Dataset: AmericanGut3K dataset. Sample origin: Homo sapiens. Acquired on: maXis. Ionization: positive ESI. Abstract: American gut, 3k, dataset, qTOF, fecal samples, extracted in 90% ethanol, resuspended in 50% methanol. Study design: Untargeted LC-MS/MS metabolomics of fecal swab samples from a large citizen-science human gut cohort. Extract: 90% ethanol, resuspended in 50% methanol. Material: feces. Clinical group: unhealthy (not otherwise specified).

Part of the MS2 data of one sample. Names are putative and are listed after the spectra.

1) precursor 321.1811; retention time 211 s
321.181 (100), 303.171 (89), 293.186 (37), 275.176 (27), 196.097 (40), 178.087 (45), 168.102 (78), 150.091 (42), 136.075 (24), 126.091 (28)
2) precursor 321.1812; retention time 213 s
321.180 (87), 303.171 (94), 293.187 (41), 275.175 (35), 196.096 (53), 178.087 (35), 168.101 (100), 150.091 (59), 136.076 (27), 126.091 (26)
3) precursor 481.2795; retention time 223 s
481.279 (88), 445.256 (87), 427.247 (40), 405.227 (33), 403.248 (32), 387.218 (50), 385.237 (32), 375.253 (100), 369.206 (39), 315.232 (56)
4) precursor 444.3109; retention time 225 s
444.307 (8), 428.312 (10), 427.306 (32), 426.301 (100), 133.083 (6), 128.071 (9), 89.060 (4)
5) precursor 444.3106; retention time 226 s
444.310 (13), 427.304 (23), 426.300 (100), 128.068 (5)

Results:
1 (321.1811): Likely formula C17H24N2O4 ([M+H]+, ion C17H25N2O4+). Confidence 0.90.
Assigned peaks: m/z 321.181 C17H25N2O4+ (precursor); m/z 303.171 C17H23N2O3+; m/z 293.186 C16H25N2O3+; m/z 275.176 C16H23N2O2+; m/z 196.097 C10H14NO3+; m/z 178.087 C10H12NO2+; m/z 168.102 C9H14NO2+; m/z 150.091 C9H12NO+; m/z 136.075 C8H10NO+; m/z 126.091 C7H12NO+
2 (321.1812): Likely formula C17H24N2O4 ([M+H]+, ion C17H25N2O4+).
Assigned peaks: m/z 321.180 C17H25N2O4+ (precursor); m/z 303.171 C17H23N2O3+; m/z 293.187 C16H25N2O3+; m/z 275.175 C16H23N2O2+; m/z 196.096 C10H14NO3+; m/z 178.087 C10H12NO2+; m/z 168.101 C9H14NO2+; m/z 150.091 C9H12NO+; m/z 136.076 C8H10NO+; m/z 126.091 C7H12NO+
3 (481.2795): Likely formula C26H40O8 ([M+H]+, ion C26H41O8+).
Assigned peaks: m/z 481.279 C26H41O8+ (precursor); m/z 445.256 C26H37O6+; m/z 427.247 C26H35O5+; m/z 405.227 C23H33O6+; m/z 403.248 C24H35O5+; m/z 387.218 C23H31O5+; m/z 385.237 C24H33O4+; m/z 375.253 C23H35O4+; m/z 369.206 C23H29O4+; m/z 315.232 C21H31O2+
4 (444.3109): Likely formula C27H41NO4 ([M+H]+, ion C27H42NO4+).
Assigned peaks: m/z 444.307 C27H42NO4+ (precursor); m/z 426.301 C27H40NO3+; m/z 128.071 C6H10NO2+
5 (444.3106): Likely formula C27H41NO4 ([M+H]+, ion C27H42NO4+).
Assigned peaks: m/z 444.310 C27H42NO4+ (precursor); m/z 426.300 C27H40NO3+
